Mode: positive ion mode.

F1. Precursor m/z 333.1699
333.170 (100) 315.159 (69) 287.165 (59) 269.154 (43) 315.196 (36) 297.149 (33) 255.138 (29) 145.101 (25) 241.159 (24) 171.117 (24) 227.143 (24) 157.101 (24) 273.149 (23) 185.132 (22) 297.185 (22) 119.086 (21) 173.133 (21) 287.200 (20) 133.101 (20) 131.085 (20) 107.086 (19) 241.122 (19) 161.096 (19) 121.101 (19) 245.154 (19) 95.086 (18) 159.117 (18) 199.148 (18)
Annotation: Ion formula C19H25O5+; adduct and structure open. Eluted at 7.8 min.
Fragment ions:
  m/z 95.086 C7H11+
  m/z 107.086 C8H11+
  m/z 119.086 C9H11+
  m/z 121.101 C9H13+
  m/z 131.085 C10H11+
  m/z 133.101 C10H13+
  m/z 145.101 C11H13+ (loss of C8H12O5)
  m/z 157.101 C12H13+ (loss of C7H12O5)
  m/z 159.117 C12H15+ (loss of C7H10O5)
  m/z 161.096 C11H13O+ (loss of C8H12O4)
  m/z 171.117 C13H15+ (loss of C6H10O5)
  m/z 173.133 C13H17+ (loss of C6H8O5)
  m/z 185.132 C14H17+ (loss of C5H8O5)
  m/z 199.148 C15H19+ (loss of C4H6O5)
  m/z 227.143 C16H19O+ (loss of C3H6O4)
  m/z 241.122 C16H17O2+ (loss of C3H8O3)
  m/z 241.159 C17H21O+ (loss of C2H4O4)
  m/z 245.154 C16H21O2+ (loss of C3H4O3)
  m/z 255.138 C17H19O2+ (loss of C2H6O3)
  m/z 269.154 C18H21O2+ (loss of CH2O2 + H2O)
  m/z 273.149 C17H21O3+ (loss of C2H4O2)
  m/z 287.165 C18H23O3+ (loss of CH2O2)
  m/z 297.149 C19H21O3+ (loss of 2 H2O)
  m/z 315.159 C19H23O4+ (loss of H2O)
  m/z 333.170 precursor

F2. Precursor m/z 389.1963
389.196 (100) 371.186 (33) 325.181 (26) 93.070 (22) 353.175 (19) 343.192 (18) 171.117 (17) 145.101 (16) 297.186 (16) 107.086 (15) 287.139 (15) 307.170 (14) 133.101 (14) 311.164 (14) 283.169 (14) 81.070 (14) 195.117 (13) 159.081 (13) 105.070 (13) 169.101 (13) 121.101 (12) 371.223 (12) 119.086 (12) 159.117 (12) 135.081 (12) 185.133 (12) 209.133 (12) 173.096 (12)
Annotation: Ion formula C22H29O6+; adduct and structure open. Eluted at 7.8 min.
Fragment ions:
  m/z 81.070 C6H9+
  m/z 93.070 C7H9+
  m/z 105.070 C8H9+
  m/z 107.086 C8H11+
  m/z 119.086 C9H11+
  m/z 121.101 C9H13+
  m/z 133.101 C10H13+
  m/z 135.081 C9H11O+
  m/z 145.101 C11H13+
  m/z 159.081 C11H11O+
  m/z 159.117 C12H15+
  m/z 169.101 C13H13+
  m/z 171.117 C13H15+
  m/z 173.096 C12H13O+
  m/z 185.133 C14H17+
  m/z 195.117 C15H15+ (loss of C7H14O6)
  m/z 209.133 C16H17+ (loss of C6H12O6)
  m/z 283.169 C19H23O2+ (loss of C3H6O4)
  m/z 297.186 C20H25O2+ (loss of C2H4O4)
  m/z 307.170 C21H23O2+ (loss of CH6O4)
  m/z 311.164 C20H23O3+ (loss of C2H6O3)
  m/z 325.181 C21H25O3+ (loss of CH2O2 + H2O)
  m/z 353.175 C22H25O4+ (loss of 2 H2O)
  m/z 371.186 C22H27O5+ (loss of H2O)
  m/z 389.196 precursor

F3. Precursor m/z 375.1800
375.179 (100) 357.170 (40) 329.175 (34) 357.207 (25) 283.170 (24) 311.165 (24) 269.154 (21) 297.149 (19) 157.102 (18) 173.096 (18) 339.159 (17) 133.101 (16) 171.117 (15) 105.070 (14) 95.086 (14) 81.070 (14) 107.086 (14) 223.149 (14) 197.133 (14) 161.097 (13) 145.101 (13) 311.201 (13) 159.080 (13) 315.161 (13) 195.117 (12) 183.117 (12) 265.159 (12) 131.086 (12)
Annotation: Ion formula C21H27O6+; adduct and structure open. Eluted at 7.7 min.
Fragment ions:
  m/z 81.070 C6H9+
  m/z 95.086 C7H11+
  m/z 105.070 C8H9+
  m/z 107.086 C8H11+
  m/z 131.086 C10H11+
  m/z 133.101 C10H13+
  m/z 145.101 C11H13+
  m/z 157.102 C12H13+
  m/z 159.080 C11H11O+
  m/z 161.097 C11H13O+
  m/z 171.117 C13H15+
  m/z 173.096 C12H13O+
  m/z 183.117 C14H15+ (loss of C7H12O6)
  m/z 195.117 C15H15+ (loss of C6H12O6)
  m/z 197.133 C15H17+ (loss of C6H10O6)
  m/z 223.149 C17H19+ (loss of C4H8O6)
  m/z 265.159 C19H21O+ (loss of C2H6O5)
  m/z 269.154 C18H21O2+ (loss of C3H6O4)
  m/z 283.170 C19H23O2+ (loss of C2H4O4)
  m/z 297.149 C19H21O3+ (loss of C2H6O3)
  m/z 311.165 C20H23O3+ (loss of CH2O2 + H2O)
  m/z 329.175 C20H25O4+ (loss of CH2O2)
  m/z 339.159 C21H23O4+ (loss of 2 H2O)
  m/z 357.170 C21H25O5+ (loss of H2O)
  m/z 375.179 precursor

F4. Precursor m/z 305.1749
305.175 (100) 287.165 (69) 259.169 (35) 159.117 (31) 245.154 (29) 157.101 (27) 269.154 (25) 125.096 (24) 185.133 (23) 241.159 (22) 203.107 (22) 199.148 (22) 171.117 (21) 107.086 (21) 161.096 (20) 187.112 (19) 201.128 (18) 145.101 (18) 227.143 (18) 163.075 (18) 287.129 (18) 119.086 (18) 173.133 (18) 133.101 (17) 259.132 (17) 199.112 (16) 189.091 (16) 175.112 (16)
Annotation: Ion formula C18H25O4+; adduct and structure open. Eluted at 7.8 min.
Fragment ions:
  m/z 107.086 C8H11+ (loss of C10H14O4)
  m/z 119.086 C9H11+ (loss of C9H14O4)
  m/z 125.096 C8H13O+ (loss of C10H12O3)
  m/z 133.101 C10H13+ (loss of C8H12O4)
  m/z 145.101 C11H13+ (loss of C7H12O4)
  m/z 157.101 C12H13+ (loss of C6H12O4)
  m/z 159.117 C12H15+ (loss of C6H10O4)
  m/z 161.096 C11H13O+ (loss of C7H12O3)
  m/z 163.075 C10H11O2+ (loss of C8H14O2)
  m/z 171.117 C13H15+ (loss of C5H10O4)
  m/z 173.133 C13H17+ (loss of C5H8O4)
  m/z 175.112 C12H15O+ (loss of C6H10O3)
  m/z 185.133 C14H17+ (loss of C4H8O4)
  m/z 187.112 C13H15O+ (loss of C5H10O3)
  m/z 189.091 C12H13O2+ (loss of C6H12O2)
  m/z 199.112 C14H15O+ (loss of C4H10O3)
  m/z 199.148 C15H19+ (loss of C3H6O4)
  m/z 201.128 C14H17O+ (loss of C4H8O3)
  m/z 203.107 C13H15O2+ (loss of C5H10O2)
  m/z 227.143 C16H19O+ (loss of C2H6O3)
  m/z 241.159 C17H21O+ (loss of CH2O2 + H2O)
  m/z 245.154 C16H21O2+ (loss of C2H4O2)
  m/z 259.132 C16H19O3+ (loss of C2H6O)
  m/z 259.169 C17H23O2+ (loss of CH2O2)
  m/z 269.154 C18H21O2+ (loss of 2 H2O)
  m/z 287.165 C18H23O3+ (loss of H2O)
  m/z 305.175 precursor

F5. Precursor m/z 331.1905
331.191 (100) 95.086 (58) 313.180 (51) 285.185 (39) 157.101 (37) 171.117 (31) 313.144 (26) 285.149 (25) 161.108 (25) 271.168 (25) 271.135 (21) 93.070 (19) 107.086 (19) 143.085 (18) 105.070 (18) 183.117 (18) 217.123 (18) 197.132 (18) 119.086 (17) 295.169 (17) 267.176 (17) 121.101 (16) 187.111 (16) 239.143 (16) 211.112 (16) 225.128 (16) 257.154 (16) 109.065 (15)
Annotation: Ion formula C20H27O4+; adduct and structure open. Eluted at 7.7 min.
Fragment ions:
  m/z 93.070 C7H9+
  m/z 95.086 C7H11+
  m/z 105.070 C8H9+
  m/z 107.086 C8H11+
  m/z 109.065 C7H9O+
  m/z 119.086 C9H11+
  m/z 121.101 C9H13+
  m/z 143.085 C11H11+ (loss of C9H16O4)
  m/z 157.101 C12H13+ (loss of C8H14O4)
  m/z 171.117 C13H15+ (loss of C7H12O4)
  m/z 183.117 C14H15+ (loss of C6H12O4)
  m/z 187.111 C13H15O+ (loss of C7H12O3)
  m/z 197.132 C15H17+ (loss of C5H10O4)
  m/z 211.112 C15H15O+ (loss of C5H12O3)
  m/z 217.123 C14H17O2+ (loss of C6H10O2)
  m/z 225.128 C16H17O+ (loss of C4H10O3)
  m/z 239.143 C17H19O+ (loss of C3H8O3)
  m/z 257.154 C17H21O2+ (loss of C3H6O2)
  m/z 285.149 C18H21O3+ (loss of C2H6O)
  m/z 285.185 C19H25O2+ (loss of CH2O2)
  m/z 295.169 C20H23O2+ (loss of 2 H2O)
  m/z 313.180 C20H25O3+ (loss of H2O)
  m/z 331.191 precursor

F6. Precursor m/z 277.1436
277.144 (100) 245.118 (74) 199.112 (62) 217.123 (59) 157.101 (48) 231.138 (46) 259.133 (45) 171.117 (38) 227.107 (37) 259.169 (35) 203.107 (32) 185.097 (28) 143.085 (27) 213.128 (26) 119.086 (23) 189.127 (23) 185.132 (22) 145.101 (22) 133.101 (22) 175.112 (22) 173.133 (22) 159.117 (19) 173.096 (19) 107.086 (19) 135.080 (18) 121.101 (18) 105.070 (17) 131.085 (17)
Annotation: Ion formula C16H21O4+; adduct and structure open. Eluted at 7.9 min.
Fragment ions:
  m/z 105.070 C8H9+ (loss of C8H12O4)
  m/z 107.086 C8H11+ (loss of C8H10O4)
  m/z 119.086 C9H11+ (loss of C7H10O4)
  m/z 121.101 C9H13+ (loss of C7H8O4)
  m/z 131.085 C10H11+ (loss of C6H10O4)
  m/z 133.101 C10H13+ (loss of C6H8O4)
  m/z 135.080 C9H11O+ (loss of C7H10O3)
  m/z 143.085 C11H11+ (loss of C5H10O4)
  m/z 145.101 C11H13+ (loss of C5H8O4)
  m/z 157.101 C12H13+ (loss of C4H8O4)
  m/z 159.117 C12H15+ (loss of C4H6O4)
  m/z 171.117 C13H15+ (loss of C3H6O4)
  m/z 173.096 C12H13O+ (loss of C4H8O3)
  m/z 173.133 C13H17+ (loss of C3H4O4)
  m/z 175.112 C12H15O+ (loss of C4H6O3)
  m/z 185.097 C13H13O+ (loss of C3H8O3)
  m/z 185.132 C14H17+ (loss of C2H4O4)
  m/z 189.127 C13H17O+ (loss of C3H4O3)
  m/z 199.112 C14H15O+ (loss of C2H6O3)
  m/z 203.107 C13H15O2+ (loss of C3H6O2)
  m/z 213.128 C15H17O+ (loss of CH2O2 + H2O)
  m/z 217.123 C14H17O2+ (loss of C2H4O2)
  m/z 227.107 C15H15O2+ (loss of CH6O2)
  m/z 231.138 C15H19O2+ (loss of CH2O2)
  m/z 245.118 C15H17O3+ (loss of CH4O)
  m/z 259.133 C16H19O3+ (loss of H2O)
  m/z 277.144 precursor

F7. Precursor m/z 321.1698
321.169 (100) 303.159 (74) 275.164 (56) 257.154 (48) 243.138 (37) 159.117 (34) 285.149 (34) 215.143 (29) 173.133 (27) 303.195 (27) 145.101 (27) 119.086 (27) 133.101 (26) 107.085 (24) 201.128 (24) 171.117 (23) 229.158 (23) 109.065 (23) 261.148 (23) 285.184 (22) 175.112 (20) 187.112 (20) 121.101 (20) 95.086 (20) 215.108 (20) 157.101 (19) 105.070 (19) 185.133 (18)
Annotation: Ion C18H25O5+, likely [M+H]+ of C18H24O5; structure open. Eluted at 7.9 min.
Fragment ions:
  m/z 95.086 C7H11+
  m/z 105.070 C8H9+
  m/z 107.085 C8H11+
  m/z 109.065 C7H9O+
  m/z 119.086 C9H11+
  m/z 121.101 C9H13+
  m/z 133.101 C10H13+ (loss of C8H12O5)
  m/z 145.101 C11H13+ (loss of C7H12O5)
  m/z 157.101 C12H13+ (loss of C6H12O5)
  m/z 159.117 C12H15+ (loss of C6H10O5)
  m/z 171.117 C13H15+ (loss of C5H10O5)
  m/z 173.133 C13H17+ (loss of C5H8O5)
  m/z 175.112 C12H15O+ (loss of C6H10O4)
  m/z 185.133 C14H17+ (loss of C4H8O5)
  m/z 187.112 C13H15O+ (loss of C5H10O4)
  m/z 201.128 C14H17O+ (loss of C4H8O4)
  m/z 215.143 C15H19O+ (loss of C3H6O4)
  m/z 229.158 C16H21O+ (loss of C2H4O4)
  m/z 243.138 C16H19O2+ (loss of C2H6O3)
  m/z 257.154 C17H21O2+ (loss of CH2O2 + H2O)
  m/z 275.164 C17H23O3+ (loss of CH2O2)
  m/z 285.149 C18H21O3+ (loss of 2 H2O)
  m/z 303.159 C18H23O4+ (loss of H2O)
  m/z 321.169 precursor

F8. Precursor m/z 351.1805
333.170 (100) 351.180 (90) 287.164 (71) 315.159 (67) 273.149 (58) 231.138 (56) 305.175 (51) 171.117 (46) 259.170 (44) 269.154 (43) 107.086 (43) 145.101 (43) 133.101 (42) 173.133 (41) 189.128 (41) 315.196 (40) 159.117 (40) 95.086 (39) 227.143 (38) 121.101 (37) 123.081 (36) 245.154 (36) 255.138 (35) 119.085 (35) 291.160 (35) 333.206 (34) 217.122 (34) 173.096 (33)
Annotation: Ion C19H27O6+, likely [M+H]+ of C19H26O6; structure open. Eluted at 7.7 min.
Fragment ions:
  m/z 95.086 C7H11+
  m/z 107.086 C8H11+
  m/z 119.085 C9H11+
  m/z 121.101 C9H13+
  m/z 123.081 C8H11O+
  m/z 133.101 C10H13+
  m/z 145.101 C11H13+
  m/z 159.117 C12H15+ (loss of C7H12O6)
  m/z 171.117 C13H15+ (loss of C6H12O6)
  m/z 173.096 C12H13O+ (loss of C7H14O5)
  m/z 173.133 C13H17+ (loss of C6H10O6)
  m/z 189.128 C13H17O+ (loss of C6H10O5)
  m/z 217.122 C14H17O2+ (loss of C5H10O4)
  m/z 227.143 C16H19O+ (loss of C3H8O5)
  m/z 231.138 C15H19O2+ (loss of C4H8O4)
  m/z 245.154 C16H21O2+ (loss of C3H6O4)
  m/z 255.138 C17H19O2+ (loss of C2H8O4)
  m/z 259.170 C17H23O2+ (loss of C2H4O4)
  m/z 269.154 C18H21O2+ (loss of CH6O4)
  m/z 273.149 C17H21O3+ (loss of C2H6O3)
  m/z 287.164 C18H23O3+ (loss of CH2O2 + H2O)
  m/z 291.160 C17H23O4+ (loss of C2H4O2)
  m/z 305.175 C18H25O4+ (loss of CH2O2)
  m/z 315.159 C19H23O4+ (loss of 2 H2O)
  m/z 333.170 C19H25O5+ (loss of H2O)
  m/z 351.180 precursor

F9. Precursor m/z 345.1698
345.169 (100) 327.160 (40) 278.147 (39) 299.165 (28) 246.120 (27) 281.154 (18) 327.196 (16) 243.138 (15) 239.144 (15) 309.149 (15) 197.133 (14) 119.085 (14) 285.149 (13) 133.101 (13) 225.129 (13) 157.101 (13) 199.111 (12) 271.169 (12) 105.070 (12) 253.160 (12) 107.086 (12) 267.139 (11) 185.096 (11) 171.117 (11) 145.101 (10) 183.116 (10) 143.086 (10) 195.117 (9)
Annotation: Ion formula C20H25O5+; adduct and structure open. Eluted at 7.8 min.
Fragment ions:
  m/z 105.070 C8H9+
  m/z 107.086 C8H11+
  m/z 119.085 C9H11+
  m/z 133.101 C10H13+
  m/z 143.086 C11H11+
  m/z 145.101 C11H13+
  m/z 157.101 C12H13+ (loss of C8H12O5)
  m/z 171.117 C13H15+ (loss of C7H10O5)
  m/z 183.116 C14H15+ (loss of C6H10O5)
  m/z 185.096 C13H13O+ (loss of C7H12O4)
  m/z 195.117 C15H15+ (loss of C5H10O5)
  m/z 197.133 C15H17+ (loss of C5H8O5)
  m/z 199.111 C14H15O+ (loss of C6H10O4)
  m/z 239.144 C17H19O+ (loss of C3H6O4)
  m/z 243.138 C16H19O2+ (loss of C4H6O3)
  m/z 267.139 C18H19O2+ (loss of C2H6O3)
  m/z 271.169 C18H23O2+ (loss of C2H2O3)
  m/z 281.154 C19H21O2+ (loss of CH2O2 + H2O)
  m/z 285.149 C18H21O3+ (loss of C2H4O2)
  m/z 299.165 C19H23O3+ (loss of CH2O2)
  m/z 309.149 C20H21O3+ (loss of 2 H2O)
  m/z 327.160 C20H23O4+ (loss of H2O)
  m/z 345.169 precursor

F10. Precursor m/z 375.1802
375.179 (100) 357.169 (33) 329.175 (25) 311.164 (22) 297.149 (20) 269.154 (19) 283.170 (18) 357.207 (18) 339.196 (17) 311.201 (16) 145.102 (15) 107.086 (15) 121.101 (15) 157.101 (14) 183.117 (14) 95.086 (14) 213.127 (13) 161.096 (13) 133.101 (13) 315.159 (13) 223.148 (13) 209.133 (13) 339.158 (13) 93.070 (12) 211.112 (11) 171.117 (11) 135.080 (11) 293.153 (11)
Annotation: Ion formula C21H27O6+; adduct and structure open. Eluted at 7.8 min.
Fragment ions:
  m/z 93.070 C7H9+
  m/z 95.086 C7H11+
  m/z 107.086 C8H11+
  m/z 121.101 C9H13+
  m/z 133.101 C10H13+
  m/z 135.080 C9H11O+
  m/z 145.102 C11H13+
  m/z 157.101 C12H13+
  m/z 161.096 C11H13O+
  m/z 171.117 C13H15+
  m/z 183.117 C14H15+ (loss of C7H12O6)
  m/z 209.133 C16H17+ (loss of C5H10O6)
  m/z 211.112 C15H15O+ (loss of C6H12O5)
  m/z 213.127 C15H17O+ (loss of C6H10O5)
  m/z 223.148 C17H19+ (loss of C4H8O6)
  m/z 269.154 C18H21O2+ (loss of C3H6O4)
  m/z 283.170 C19H23O2+ (loss of C2H4O4)
  m/z 293.153 C20H21O2+ (loss of CH6O4)
  m/z 297.149 C19H21O3+ (loss of C2H6O3)
  m/z 311.164 C20H23O3+ (loss of CH2O2 + H2O)
  m/z 315.159 C19H23O4+ (loss of C2H4O2)
  m/z 329.175 C20H25O4+ (loss of CH2O2)
  m/z 339.158 C21H23O4+ (loss of 2 H2O)
  m/z 357.169 C21H25O5+ (loss of H2O)
  m/z 375.179 precursor

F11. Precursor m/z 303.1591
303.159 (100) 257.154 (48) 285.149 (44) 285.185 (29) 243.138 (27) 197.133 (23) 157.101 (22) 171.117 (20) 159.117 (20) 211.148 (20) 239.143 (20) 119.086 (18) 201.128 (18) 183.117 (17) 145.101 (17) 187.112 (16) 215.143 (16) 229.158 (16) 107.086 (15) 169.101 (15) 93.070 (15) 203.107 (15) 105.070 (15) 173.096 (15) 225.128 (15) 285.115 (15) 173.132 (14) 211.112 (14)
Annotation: Ion formula C18H23O4+; adduct and structure open. Eluted at 7.8 min.
Fragment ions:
  m/z 93.070 C7H9+
  m/z 105.070 C8H9+ (loss of C10H14O4)
  m/z 107.086 C8H11+ (loss of C10H12O4)
  m/z 119.086 C9H11+ (loss of C9H12O4)
  m/z 145.101 C11H13+ (loss of C7H10O4)
  m/z 157.101 C12H13+ (loss of C6H10O4)
  m/z 159.117 C12H15+ (loss of C6H8O4)
  m/z 169.101 C13H13+ (loss of C5H10O4)
  m/z 171.117 C13H15+ (loss of C5H8O4)
  m/z 173.096 C12H13O+ (loss of C6H10O3)
  m/z 173.132 C13H17+ (loss of C5H6O4)
  m/z 183.117 C14H15+ (loss of C4H8O4)
  m/z 187.112 C13H15O+ (loss of C5H8O3)
  m/z 197.133 C15H17+ (loss of C3H6O4)
  m/z 201.128 C14H17O+ (loss of C4H6O3)
  m/z 203.107 C13H15O2+ (loss of C5H8O2)
  m/z 211.112 C15H15O+ (loss of C3H8O3)
  m/z 211.148 C16H19+ (loss of C2H4O4)
  m/z 215.143 C15H19O+ (loss of C3H4O3)
  m/z 225.128 C16H17O+ (loss of C2H6O3)
  m/z 229.158 C16H21O+ (loss of C2H2O3)
  m/z 239.143 C17H19O+ (loss of CH2O2 + H2O)
  m/z 243.138 C16H19O2+ (loss of C2H4O2)
  m/z 257.154 C17H21O2+ (loss of CH2O2)
  m/z 285.149 C18H21O3+ (loss of H2O)
  m/z 303.159 precursor

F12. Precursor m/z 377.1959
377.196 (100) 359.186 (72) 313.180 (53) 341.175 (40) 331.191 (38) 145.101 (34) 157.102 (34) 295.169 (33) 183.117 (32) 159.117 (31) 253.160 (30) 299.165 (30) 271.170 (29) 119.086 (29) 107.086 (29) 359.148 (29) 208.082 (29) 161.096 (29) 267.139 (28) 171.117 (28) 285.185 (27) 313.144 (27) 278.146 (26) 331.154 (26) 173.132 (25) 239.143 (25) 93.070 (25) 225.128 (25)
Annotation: Ion C21H29O6+, likely [M+H]+ of C21H28O6; structure open. Eluted at 7.7 min.
Fragment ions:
  m/z 93.070 C7H9+
  m/z 107.086 C8H11+
  m/z 119.086 C9H11+
  m/z 145.101 C11H13+
  m/z 157.102 C12H13+
  m/z 159.117 C12H15+
  m/z 161.096 C11H13O+
  m/z 171.117 C13H15+
  m/z 173.132 C13H17+
  m/z 183.117 C14H15+ (loss of C7H14O6)
  m/z 225.128 C16H17O+ (loss of C5H12O5)
  m/z 239.143 C17H19O+ (loss of C4H10O5)
  m/z 253.160 C18H21O+ (loss of C3H8O5)
  m/z 267.139 C18H19O2+ (loss of C3H10O4)
  m/z 271.170 C18H23O2+ (loss of C3H6O4)
  m/z 285.185 C19H25O2+ (loss of C2H4O4)
  m/z 295.169 C20H23O2+ (loss of CH6O4)
  m/z 299.165 C19H23O3+ (loss of C2H6O3)
  m/z 313.144 C19H21O4+ (loss of C2H8O2)
  m/z 313.180 C20H25O3+ (loss of CH2O2 + H2O)
  m/z 331.154 C19H23O5+ (loss of C2H6O)
  m/z 331.191 C20H27O4+ (loss of CH2O2)
  m/z 341.175 C21H25O4+ (loss of 2 H2O)
  m/z 359.186 C21H27O5+ (loss of H2O)
  m/z 377.196 precursor

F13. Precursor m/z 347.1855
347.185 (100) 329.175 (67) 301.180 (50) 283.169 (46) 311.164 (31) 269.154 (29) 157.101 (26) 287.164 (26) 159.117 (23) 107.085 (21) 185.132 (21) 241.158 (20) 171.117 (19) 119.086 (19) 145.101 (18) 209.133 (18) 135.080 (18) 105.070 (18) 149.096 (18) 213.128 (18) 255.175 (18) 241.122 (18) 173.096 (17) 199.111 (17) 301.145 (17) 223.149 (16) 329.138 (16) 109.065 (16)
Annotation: Ion formula C20H27O5+; adduct and structure open. Eluted at 7.8 min.
Fragment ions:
  m/z 105.070 C8H9+
  m/z 107.085 C8H11+
  m/z 109.065 C7H9O+
  m/z 119.086 C9H11+
  m/z 135.080 C9H11O+
  m/z 145.101 C11H13+
  m/z 149.096 C10H13O+ (loss of C10H14O4)
  m/z 157.101 C12H13+ (loss of C8H14O5)
  m/z 159.117 C12H15+ (loss of C8H12O5)
  m/z 171.117 C13H15+ (loss of C7H12O5)
  m/z 173.096 C12H13O+ (loss of C8H14O4)
  m/z 185.132 C14H17+ (loss of C6H10O5)
  m/z 199.111 C14H15O+ (loss of C6H12O4)
  m/z 209.133 C16H17+ (loss of C4H10O5)
  m/z 213.128 C15H17O+ (loss of C5H10O4)
  m/z 223.149 C17H19+ (loss of C3H8O5)
  m/z 241.122 C16H17O2+ (loss of C4H10O3)
  m/z 241.158 C17H21O+ (loss of C3H6O4)
  m/z 255.175 C18H23O+ (loss of C2H4O4)
  m/z 269.154 C18H21O2+ (loss of C2H6O3)
  m/z 283.169 C19H23O2+ (loss of CH2O2 + H2O)
  m/z 287.164 C18H23O3+ (loss of C2H4O2)
  m/z 301.145 C18H21O4+ (loss of C2H6O)
  m/z 301.180 C19H25O3+ (loss of CH2O2)
  m/z 311.164 C20H23O3+ (loss of 2 H2O)
  m/z 329.175 C20H25O4+ (loss of H2O)
  m/z 347.185 precursor

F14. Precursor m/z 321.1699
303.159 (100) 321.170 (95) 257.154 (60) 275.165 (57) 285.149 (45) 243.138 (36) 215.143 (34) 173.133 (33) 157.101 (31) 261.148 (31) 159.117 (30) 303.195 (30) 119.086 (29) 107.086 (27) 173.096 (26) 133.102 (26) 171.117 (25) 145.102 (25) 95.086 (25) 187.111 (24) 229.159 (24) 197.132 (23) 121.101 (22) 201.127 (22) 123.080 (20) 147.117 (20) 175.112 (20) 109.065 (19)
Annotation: Ion formula C18H25O5+; adduct and structure open. Eluted at 7.8 min.
Fragment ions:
  m/z 95.086 C7H11+
  m/z 107.086 C8H11+
  m/z 109.065 C7H9O+
  m/z 119.086 C9H11+
  m/z 121.101 C9H13+
  m/z 123.080 C8H11O+ (loss of C10H14O4)
  m/z 133.102 C10H13+ (loss of C8H12O5)
  m/z 145.102 C11H13+ (loss of C7H12O5)
  m/z 147.117 C11H15+ (loss of C7H10O5)
  m/z 157.101 C12H13+ (loss of C6H12O5)
  m/z 159.117 C12H15+ (loss of C6H10O5)
  m/z 171.117 C13H15+ (loss of C5H10O5)
  m/z 173.096 C12H13O+ (loss of C6H12O4)
  m/z 173.133 C13H17+ (loss of C5H8O5)
  m/z 175.112 C12H15O+ (loss of C6H10O4)
  m/z 187.111 C13H15O+ (loss of C5H10O4)
  m/z 197.132 C15H17+ (loss of C3H8O5)
  m/z 201.127 C14H17O+ (loss of C4H8O4)
  m/z 215.143 C15H19O+ (loss of C3H6O4)
  m/z 229.159 C16H21O+ (loss of C2H4O4)
  m/z 243.138 C16H19O2+ (loss of C2H6O3)
  m/z 257.154 C17H21O2+ (loss of CH2O2 + H2O)
  m/z 261.148 C16H21O3+ (loss of C2H4O2)
  m/z 275.165 C17H23O3+ (loss of CH2O2)
  m/z 285.149 C18H21O3+ (loss of 2 H2O)
  m/z 303.159 C18H23O4+ (loss of H2O)
  m/z 321.170 precursor

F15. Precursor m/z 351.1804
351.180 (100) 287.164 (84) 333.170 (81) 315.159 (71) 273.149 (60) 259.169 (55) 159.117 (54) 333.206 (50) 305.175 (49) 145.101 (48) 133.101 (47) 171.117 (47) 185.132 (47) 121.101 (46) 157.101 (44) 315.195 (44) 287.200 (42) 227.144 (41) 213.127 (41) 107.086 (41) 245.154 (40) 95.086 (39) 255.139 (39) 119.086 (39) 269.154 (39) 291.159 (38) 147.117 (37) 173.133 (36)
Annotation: Ion C19H27O6+, likely [M+H]+ of C19H26O6; structure open. Eluted at 7.8 min.
Fragment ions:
  m/z 95.086 C7H11+
  m/z 107.086 C8H11+
  m/z 119.086 C9H11+
  m/z 121.101 C9H13+
  m/z 133.101 C10H13+
  m/z 145.101 C11H13+
  m/z 147.117 C11H15+
  m/z 157.101 C12H13+ (loss of C7H14O6)
  m/z 159.117 C12H15+ (loss of C7H12O6)
  m/z 171.117 C13H15+ (loss of C6H12O6)
  m/z 173.133 C13H17+ (loss of C6H10O6)
  m/z 185.132 C14H17+ (loss of C5H10O6)
  m/z 213.127 C15H17O+ (loss of C4H10O5)
  m/z 227.144 C16H19O+ (loss of C3H8O5)
  m/z 245.154 C16H21O2+ (loss of C3H6O4)
  m/z 255.139 C17H19O2+ (loss of C2H8O4)
  m/z 259.169 C17H23O2+ (loss of C2H4O4)
  m/z 269.154 C18H21O2+ (loss of CH6O4)
  m/z 273.149 C17H21O3+ (loss of C2H6O3)
  m/z 287.164 C18H23O3+ (loss of CH2O2 + H2O)
  m/z 291.159 C17H23O4+ (loss of C2H4O2)
  m/z 305.175 C18H25O4+ (loss of CH2O2)
  m/z 315.159 C19H23O4+ (loss of 2 H2O)
  m/z 333.170 C19H25O5+ (loss of H2O)
  m/z 351.180 precursor

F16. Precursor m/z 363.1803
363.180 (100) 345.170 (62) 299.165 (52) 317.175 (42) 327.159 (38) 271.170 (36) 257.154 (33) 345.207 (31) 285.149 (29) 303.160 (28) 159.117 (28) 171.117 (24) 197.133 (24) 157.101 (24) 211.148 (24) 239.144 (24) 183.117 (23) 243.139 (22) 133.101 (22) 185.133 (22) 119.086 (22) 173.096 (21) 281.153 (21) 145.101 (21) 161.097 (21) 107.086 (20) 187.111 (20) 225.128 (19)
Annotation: Ion formula C20H27O6+; adduct and structure open. Eluted at 7.9 min.
Fragment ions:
  m/z 107.086 C8H11+
  m/z 119.086 C9H11+
  m/z 133.101 C10H13+
  m/z 145.101 C11H13+
  m/z 157.101 C12H13+
  m/z 159.117 C12H15+
  m/z 161.097 C11H13O+
  m/z 171.117 C13H15+ (loss of C7H12O6)
  m/z 173.096 C12H13O+ (loss of C8H14O5)
  m/z 183.117 C14H15+ (loss of C6H12O6)
  m/z 185.133 C14H17+ (loss of C6H10O6)
  m/z 187.111 C13H15O+ (loss of C7H12O5)
  m/z 197.133 C15H17+ (loss of C5H10O6)
  m/z 211.148 C16H19+ (loss of C4H8O6)
  m/z 225.128 C16H17O+ (loss of C4H10O5)
  m/z 239.144 C17H19O+ (loss of C3H8O5)
  m/z 243.139 C16H19O2+ (loss of C4H8O4)
  m/z 257.154 C17H21O2+ (loss of C3H6O4)
  m/z 271.170 C18H23O2+ (loss of C2H4O4)
  m/z 281.153 C19H21O2+ (loss of CH6O4)
  m/z 285.149 C18H21O3+ (loss of C2H6O3)
  m/z 299.165 C19H23O3+ (loss of CH2O2 + H2O)
  m/z 303.160 C18H23O4+ (loss of C2H4O2)
  m/z 317.175 C19H25O4+ (loss of CH2O2)
  m/z 327.159 C20H23O4+ (loss of 2 H2O)
  m/z 345.170 C20H25O5+ (loss of H2O)
  m/z 363.180 precursor

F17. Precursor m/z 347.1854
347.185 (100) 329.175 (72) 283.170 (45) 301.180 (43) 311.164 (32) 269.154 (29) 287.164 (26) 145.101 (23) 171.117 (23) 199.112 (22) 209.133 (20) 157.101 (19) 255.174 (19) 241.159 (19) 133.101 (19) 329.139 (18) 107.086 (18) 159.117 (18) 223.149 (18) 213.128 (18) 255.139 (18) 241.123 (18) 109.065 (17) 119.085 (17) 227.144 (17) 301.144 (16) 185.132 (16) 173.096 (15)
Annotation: Ion formula C20H27O5+; adduct and structure open. Eluted at 7.7 min.
Fragment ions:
  m/z 107.086 C8H11+
  m/z 109.065 C7H9O+
  m/z 119.085 C9H11+
  m/z 133.101 C10H13+
  m/z 145.101 C11H13+
  m/z 157.101 C12H13+ (loss of C8H14O5)
  m/z 159.117 C12H15+ (loss of C8H12O5)
  m/z 171.117 C13H15+ (loss of C7H12O5)
  m/z 173.096 C12H13O+ (loss of C8H14O4)
  m/z 185.132 C14H17+ (loss of C6H10O5)
  m/z 199.112 C14H15O+ (loss of C6H12O4)
  m/z 209.133 C16H17+ (loss of C4H10O5)
  m/z 213.128 C15H17O+ (loss of C5H10O4)
  m/z 223.149 C17H19+ (loss of C3H8O5)
  m/z 227.144 C16H19O+ (loss of C4H8O4)
  m/z 241.123 C16H17O2+ (loss of C4H10O3)
  m/z 241.159 C17H21O+ (loss of C3H6O4)
  m/z 255.139 C17H19O2+ (loss of C3H8O3)
  m/z 255.174 C18H23O+ (loss of C2H4O4)
  m/z 269.154 C18H21O2+ (loss of C2H6O3)
  m/z 283.170 C19H23O2+ (loss of CH2O2 + H2O)
  m/z 287.164 C18H23O3+ (loss of C2H4O2)
  m/z 301.144 C18H21O4+ (loss of C2H6O)
  m/z 301.180 C19H25O3+ (loss of CH2O2)
  m/z 311.164 C20H23O3+ (loss of 2 H2O)
  m/z 329.175 C20H25O4+ (loss of H2O)
  m/z 347.185 precursor

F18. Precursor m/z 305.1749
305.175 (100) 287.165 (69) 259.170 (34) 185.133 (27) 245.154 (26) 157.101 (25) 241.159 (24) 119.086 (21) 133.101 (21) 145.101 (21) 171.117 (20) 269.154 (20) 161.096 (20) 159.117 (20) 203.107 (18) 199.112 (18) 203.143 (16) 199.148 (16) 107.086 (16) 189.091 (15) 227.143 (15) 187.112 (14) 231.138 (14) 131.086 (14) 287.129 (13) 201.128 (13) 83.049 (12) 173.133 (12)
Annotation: Ion formula C18H25O4+; adduct and structure open. Eluted at 7.7 min.
Fragment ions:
  m/z 83.049 C5H7O+
  m/z 107.086 C8H11+ (loss of C10H14O4)
  m/z 119.086 C9H11+ (loss of C9H14O4)
  m/z 131.086 C10H11+ (loss of C8H14O4)
  m/z 133.101 C10H13+ (loss of C8H12O4)
  m/z 145.101 C11H13+ (loss of C7H12O4)
  m/z 157.101 C12H13+ (loss of C6H12O4)
  m/z 159.117 C12H15+ (loss of C6H10O4)
  m/z 161.096 C11H13O+ (loss of C7H12O3)
  m/z 171.117 C13H15+ (loss of C5H10O4)
  m/z 173.133 C13H17+ (loss of C5H8O4)
  m/z 185.133 C14H17+ (loss of C4H8O4)
  m/z 187.112 C13H15O+ (loss of C5H10O3)
  m/z 189.091 C12H13O2+ (loss of C6H12O2)
  m/z 199.112 C14H15O+ (loss of C4H10O3)
  m/z 199.148 C15H19+ (loss of C3H6O4)
  m/z 201.128 C14H17O+ (loss of C4H8O3)
  m/z 203.107 C13H15O2+ (loss of C5H10O2)
  m/z 203.143 C14H19O+ (loss of C4H6O3)
  m/z 227.143 C16H19O+ (loss of C2H6O3)
  m/z 231.138 C15H19O2+ (loss of C3H6O2)
  m/z 241.159 C17H21O+ (loss of CH2O2 + H2O)
  m/z 245.154 C16H21O2+ (loss of C2H4O2)
  m/z 259.170 C17H23O2+ (loss of CH2O2)
  m/z 269.154 C18H21O2+ (loss of 2 H2O)
  m/z 287.165 C18H23O3+ (loss of H2O)
  m/z 305.175 precursor

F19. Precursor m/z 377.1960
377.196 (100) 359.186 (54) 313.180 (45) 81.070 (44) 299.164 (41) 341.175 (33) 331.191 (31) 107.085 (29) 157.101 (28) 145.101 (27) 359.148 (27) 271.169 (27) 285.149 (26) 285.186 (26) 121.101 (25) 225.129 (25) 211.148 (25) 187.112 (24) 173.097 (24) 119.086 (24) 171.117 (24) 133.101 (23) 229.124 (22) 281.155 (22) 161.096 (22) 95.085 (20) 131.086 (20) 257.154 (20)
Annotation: Ion C21H29O6+, likely [M+H]+ of C21H28O6; structure open. Eluted at 7.8 min.
Fragment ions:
  m/z 81.070 C6H9+
  m/z 95.085 C7H11+
  m/z 107.085 C8H11+
  m/z 119.086 C9H11+
  m/z 121.101 C9H13+
  m/z 131.086 C10H11+
  m/z 133.101 C10H13+
  m/z 145.101 C11H13+
  m/z 157.101 C12H13+
  m/z 161.096 C11H13O+
  m/z 171.117 C13H15+
  m/z 173.097 C12H13O+
  m/z 187.112 C13H15O+ (loss of C8H14O5)
  m/z 211.148 C16H19+ (loss of C5H10O6)
  m/z 257.154 C17H21O2+ (loss of C4H8O4)
  m/z 271.169 C18H23O2+ (loss of C3H6O4)
  m/z 281.155 C19H21O2+ (loss of C2H8O4)
  m/z 285.149 C18H21O3+ (loss of C3H8O3)
  m/z 285.186 C19H25O2+ (loss of C2H4O4)
  m/z 299.164 C19H23O3+ (loss of C2H6O3)
  m/z 313.180 C20H25O3+ (loss of CH2O2 + H2O)
  m/z 331.191 C20H27O4+ (loss of CH2O2)
  m/z 341.175 C21H25O4+ (loss of 2 H2O)
  m/z 359.186 C21H27O5+ (loss of H2O)
  m/z 377.196 precursor

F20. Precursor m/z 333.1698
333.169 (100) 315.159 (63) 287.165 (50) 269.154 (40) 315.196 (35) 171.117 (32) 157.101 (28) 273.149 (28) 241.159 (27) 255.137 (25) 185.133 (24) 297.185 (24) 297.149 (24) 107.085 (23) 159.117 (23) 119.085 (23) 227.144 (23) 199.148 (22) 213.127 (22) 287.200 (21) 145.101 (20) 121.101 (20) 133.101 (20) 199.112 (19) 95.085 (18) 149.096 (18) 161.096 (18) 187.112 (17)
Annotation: Ion formula C19H25O5+; adduct and structure open. Eluted at 7.7 min.
Fragment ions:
  m/z 95.085 C7H11+
  m/z 107.085 C8H11+
  m/z 119.085 C9H11+
  m/z 121.101 C9H13+
  m/z 133.101 C10H13+
  m/z 145.101 C11H13+ (loss of C8H12O5)
  m/z 149.096 C10H13O+ (loss of C9H12O4)
  m/z 157.101 C12H13+ (loss of C7H12O5)
  m/z 159.117 C12H15+ (loss of C7H10O5)
  m/z 161.096 C11H13O+ (loss of C8H12O4)
  m/z 171.117 C13H15+ (loss of C6H10O5)
  m/z 185.133 C14H17+ (loss of C5H8O5)
  m/z 187.112 C13H15O+ (loss of C6H10O4)
  m/z 199.112 C14H15O+ (loss of C5H10O4)
  m/z 199.148 C15H19+ (loss of C4H6O5)
  m/z 213.127 C15H17O+ (loss of C4H8O4)
  m/z 227.144 C16H19O+ (loss of C3H6O4)
  m/z 241.159 C17H21O+ (loss of C2H4O4)
  m/z 255.137 C17H19O2+ (loss of C2H6O3)
  m/z 269.154 C18H21O2+ (loss of CH2O2 + H2O)
  m/z 273.149 C17H21O3+ (loss of C2H4O2)
  m/z 287.165 C18H23O3+ (loss of CH2O2)
  m/z 297.149 C19H21O3+ (loss of 2 H2O)
  m/z 315.159 C19H23O4+ (loss of H2O)
  m/z 333.169 precursor

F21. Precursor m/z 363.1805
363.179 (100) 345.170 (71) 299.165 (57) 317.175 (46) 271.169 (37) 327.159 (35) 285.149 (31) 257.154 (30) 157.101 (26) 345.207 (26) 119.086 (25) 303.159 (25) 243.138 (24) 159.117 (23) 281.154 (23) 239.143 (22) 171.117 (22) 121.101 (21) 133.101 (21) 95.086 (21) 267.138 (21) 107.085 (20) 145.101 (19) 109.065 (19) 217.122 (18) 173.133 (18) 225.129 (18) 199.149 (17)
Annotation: Ion C20H27O6+, likely [M+H]+ of C20H26O6; structure open. Eluted at 7.8 min.
Fragment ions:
  m/z 95.086 C7H11+
  m/z 107.085 C8H11+
  m/z 109.065 C7H9O+
  m/z 119.086 C9H11+
  m/z 121.101 C9H13+
  m/z 133.101 C10H13+
  m/z 145.101 C11H13+
  m/z 157.101 C12H13+
  m/z 159.117 C12H15+
  m/z 171.117 C13H15+ (loss of C7H12O6)
  m/z 173.133 C13H17+ (loss of C7H10O6)
  m/z 199.149 C15H19+ (loss of C5H8O6)
  m/z 217.122 C14H17O2+ (loss of C6H10O4)
  m/z 239.143 C17H19O+ (loss of C3H8O5)
  m/z 243.138 C16H19O2+ (loss of C4H8O4)
  m/z 257.154 C17H21O2+ (loss of C3H6O4)
  m/z 267.138 C18H19O2+ (loss of C2H8O4)
  m/z 271.169 C18H23O2+ (loss of C2H4O4)
  m/z 281.154 C19H21O2+ (loss of CH6O4)
  m/z 285.149 C18H21O3+ (loss of C2H6O3)
  m/z 299.165 C19H23O3+ (loss of CH2O2 + H2O)
  m/z 303.159 C18H23O4+ (loss of C2H4O2)
  m/z 317.175 C19H25O4+ (loss of CH2O2)
  m/z 327.159 C20H23O4+ (loss of 2 H2O)
  m/z 345.170 C20H25O5+ (loss of H2O)
  m/z 363.179 precursor

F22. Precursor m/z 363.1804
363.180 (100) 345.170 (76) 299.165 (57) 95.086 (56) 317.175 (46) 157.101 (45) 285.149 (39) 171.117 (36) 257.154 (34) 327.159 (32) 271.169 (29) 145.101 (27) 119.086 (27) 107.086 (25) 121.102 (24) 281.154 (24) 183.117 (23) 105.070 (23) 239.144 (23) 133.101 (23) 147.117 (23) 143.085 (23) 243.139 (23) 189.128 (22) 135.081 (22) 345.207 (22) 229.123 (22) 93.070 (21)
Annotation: Ion formula C20H27O6+; adduct and structure open. Eluted at 7.7 min.
Fragment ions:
  m/z 93.070 C7H9+
  m/z 95.086 C7H11+
  m/z 105.070 C8H9+
  m/z 107.086 C8H11+
  m/z 119.086 C9H11+
  m/z 121.102 C9H13+
  m/z 133.101 C10H13+
  m/z 135.081 C9H11O+
  m/z 143.085 C11H11+
  m/z 145.101 C11H13+
  m/z 147.117 C11H15+
  m/z 157.101 C12H13+
  m/z 171.117 C13H15+ (loss of C7H12O6)
  m/z 183.117 C14H15+ (loss of C6H12O6)
  m/z 189.128 C13H17O+ (loss of C7H10O5)
  m/z 229.123 C15H17O2+ (loss of C5H10O4)
  m/z 239.144 C17H19O+ (loss of C3H8O5)
  m/z 243.139 C16H19O2+ (loss of C4H8O4)
  m/z 257.154 C17H21O2+ (loss of C3H6O4)
  m/z 271.169 C18H23O2+ (loss of C2H4O4)
  m/z 281.154 C19H21O2+ (loss of CH6O4)
  m/z 285.149 C18H21O3+ (loss of C2H6O3)
  m/z 299.165 C19H23O3+ (loss of CH2O2 + H2O)
  m/z 317.175 C19H25O4+ (loss of CH2O2)
  m/z 327.159 C20H23O4+ (loss of 2 H2O)
  m/z 345.170 C20H25O5+ (loss of H2O)
  m/z 363.180 precursor

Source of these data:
Instrument: Q Exactive
Study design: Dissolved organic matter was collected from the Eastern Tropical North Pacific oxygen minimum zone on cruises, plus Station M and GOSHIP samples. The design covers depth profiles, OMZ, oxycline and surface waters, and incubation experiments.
Sample: method: C18 reverse phase, Q Exactive, positive ESI; run type: pooled QC
Data set: Lab ETNP 2017 and 2018
